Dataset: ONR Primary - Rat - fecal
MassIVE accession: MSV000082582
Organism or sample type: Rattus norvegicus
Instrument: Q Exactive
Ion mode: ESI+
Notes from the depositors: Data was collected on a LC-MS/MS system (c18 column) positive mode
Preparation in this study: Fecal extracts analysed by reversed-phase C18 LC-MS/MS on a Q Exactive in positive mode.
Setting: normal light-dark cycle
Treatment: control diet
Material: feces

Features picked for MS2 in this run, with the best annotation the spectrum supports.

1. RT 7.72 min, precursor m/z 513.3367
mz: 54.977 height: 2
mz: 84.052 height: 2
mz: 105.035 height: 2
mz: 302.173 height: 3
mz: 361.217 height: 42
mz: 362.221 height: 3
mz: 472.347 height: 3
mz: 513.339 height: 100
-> Unassigned.

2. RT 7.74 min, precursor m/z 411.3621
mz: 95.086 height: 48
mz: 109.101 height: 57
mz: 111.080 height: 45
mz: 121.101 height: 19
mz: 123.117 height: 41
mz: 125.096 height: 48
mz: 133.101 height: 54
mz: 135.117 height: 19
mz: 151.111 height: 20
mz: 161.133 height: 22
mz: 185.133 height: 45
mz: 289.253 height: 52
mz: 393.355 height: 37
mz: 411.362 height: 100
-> The ion is C29H47O+.
Peak assignments: m/z 95.086 C7H11+; m/z 109.101 C8H13+; m/z 111.080 C7H11O+; m/z 121.101 C9H13+; m/z 123.117 C9H15+; m/z 125.096 C8H13O+; m/z 133.101 C10H13+; m/z 135.117 C10H15+; m/z 151.111 C10H15O+; m/z 161.133 C12H17+; m/z 185.133 C14H17+; m/z 289.253 C20H33O+; m/z 411.362 C29H47O+ precursor

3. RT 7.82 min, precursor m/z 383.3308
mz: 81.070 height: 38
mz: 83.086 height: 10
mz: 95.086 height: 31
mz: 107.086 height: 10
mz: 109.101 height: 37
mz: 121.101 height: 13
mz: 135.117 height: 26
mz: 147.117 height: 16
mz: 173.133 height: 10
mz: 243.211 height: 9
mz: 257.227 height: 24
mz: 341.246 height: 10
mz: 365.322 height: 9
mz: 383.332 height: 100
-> The ion is C27H43O+.
Peak assignments: m/z 81.070 C6H9+; m/z 83.086 C6H11+; m/z 95.086 C7H11+; m/z 107.086 C8H11+; m/z 109.101 C8H13+; m/z 121.101 C9H13+; m/z 135.117 C10H15+; m/z 147.117 C11H15+; m/z 173.133 C13H17+; m/z 243.211 C18H27+; m/z 257.227 C19H29+; m/z 365.322 C27H41+; m/z 383.332 C27H43O+ precursor

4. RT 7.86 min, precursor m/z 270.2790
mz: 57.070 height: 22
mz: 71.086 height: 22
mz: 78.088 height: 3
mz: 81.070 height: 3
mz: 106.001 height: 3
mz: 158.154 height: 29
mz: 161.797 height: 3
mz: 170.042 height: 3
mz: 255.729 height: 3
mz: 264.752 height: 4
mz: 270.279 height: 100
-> Ion C17H36NO+, likely [M+H]+ of C17H35NO; structure open.
Chance of each structure for C17H35NO [M+H]+: N,N-bis(2-ethylhexyl)formamide, CCCCC(CC)CN(C=O)CC(CC)CCCC 0.28; N,N-dioctylformamide, CCCCCCCCN(C=O)CCCCCCCC 0.06; N-octylnonanamide, CCCCCCCCNC(=O)CCCCCCCC 0.04; something else 0.62
Peak assignments: m/z 57.070 C4H9+; m/z 71.086 C5H11+; m/z 81.070 C6H9+; m/z 158.154 C9H20NO+; m/z 270.279 C17H36NO+ precursor

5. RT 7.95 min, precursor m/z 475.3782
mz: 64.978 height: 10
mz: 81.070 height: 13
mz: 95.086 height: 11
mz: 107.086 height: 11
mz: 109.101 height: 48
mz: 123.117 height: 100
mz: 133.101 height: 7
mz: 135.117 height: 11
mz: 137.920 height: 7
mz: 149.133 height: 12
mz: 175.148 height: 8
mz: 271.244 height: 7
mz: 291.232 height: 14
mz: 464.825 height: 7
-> The ion is C30H51O4+.
Peak assignments: m/z 81.070 C6H9+; m/z 95.086 C7H11+; m/z 107.086 C8H11+; m/z 109.101 C8H13+; m/z 123.117 C9H15+; m/z 133.101 C10H13+; m/z 135.117 C10H15+; m/z 149.133 C11H17+; m/z 175.148 C13H19+; m/z 291.232 C19H31O2+

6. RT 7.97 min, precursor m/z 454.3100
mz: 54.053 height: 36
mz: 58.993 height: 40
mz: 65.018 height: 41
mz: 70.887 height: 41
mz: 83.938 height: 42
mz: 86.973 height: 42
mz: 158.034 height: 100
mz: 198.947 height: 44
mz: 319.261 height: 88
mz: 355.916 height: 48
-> No annotation.

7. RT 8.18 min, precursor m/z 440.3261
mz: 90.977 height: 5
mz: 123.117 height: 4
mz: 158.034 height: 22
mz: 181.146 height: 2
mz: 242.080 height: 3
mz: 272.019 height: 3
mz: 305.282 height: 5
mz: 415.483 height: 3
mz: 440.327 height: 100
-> Unassigned.

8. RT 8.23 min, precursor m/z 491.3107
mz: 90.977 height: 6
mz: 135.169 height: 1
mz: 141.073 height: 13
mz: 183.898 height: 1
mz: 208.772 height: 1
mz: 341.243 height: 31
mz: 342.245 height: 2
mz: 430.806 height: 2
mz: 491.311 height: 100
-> Unassigned.

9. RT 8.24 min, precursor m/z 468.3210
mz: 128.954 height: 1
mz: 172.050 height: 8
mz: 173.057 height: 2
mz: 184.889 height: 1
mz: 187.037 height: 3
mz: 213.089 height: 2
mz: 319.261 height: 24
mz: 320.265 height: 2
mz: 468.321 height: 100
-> Not annotated.

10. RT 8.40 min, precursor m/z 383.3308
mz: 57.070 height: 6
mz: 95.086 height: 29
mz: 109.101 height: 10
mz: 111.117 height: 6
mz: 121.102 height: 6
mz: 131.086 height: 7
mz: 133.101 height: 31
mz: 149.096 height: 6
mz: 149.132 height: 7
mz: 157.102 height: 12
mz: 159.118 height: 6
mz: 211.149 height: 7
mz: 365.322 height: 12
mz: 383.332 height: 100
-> The ion is C27H43O+. Class: Steroids and steroid derivatives.
Peak assignments: m/z 57.070 C4H9+; m/z 95.086 C7H11+; m/z 109.101 C8H13+; m/z 111.117 C8H15+; m/z 121.102 C9H13+; m/z 131.086 C10H11+; m/z 133.101 C10H13+; m/z 149.096 C10H13O+; m/z 149.132 C11H17+; m/z 157.102 C12H13+; m/z 159.118 C12H15+; m/z 211.149 C16H19+; m/z 365.322 C27H41+; m/z 383.332 C27H43O+ precursor

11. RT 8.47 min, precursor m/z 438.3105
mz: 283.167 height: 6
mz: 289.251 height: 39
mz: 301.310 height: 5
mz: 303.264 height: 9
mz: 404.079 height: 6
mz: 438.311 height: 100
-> Unassigned.

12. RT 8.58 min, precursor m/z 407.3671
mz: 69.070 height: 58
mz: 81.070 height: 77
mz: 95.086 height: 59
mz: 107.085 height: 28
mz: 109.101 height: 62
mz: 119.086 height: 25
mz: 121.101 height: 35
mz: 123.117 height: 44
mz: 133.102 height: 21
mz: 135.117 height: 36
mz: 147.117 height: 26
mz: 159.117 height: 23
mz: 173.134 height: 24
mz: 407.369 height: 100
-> The ion is C30H47+.
Peak assignments: m/z 69.070 C5H9+; m/z 81.070 C6H9+; m/z 95.086 C7H11+; m/z 107.085 C8H11+; m/z 109.101 C8H13+; m/z 119.086 C9H11+; m/z 121.101 C9H13+; m/z 123.117 C9H15+; m/z 133.102 C10H13+; m/z 135.117 C10H15+; m/z 147.117 C11H15+; m/z 159.117 C12H15+; m/z 173.134 C13H17+; m/z 407.369 C30H47+ precursor
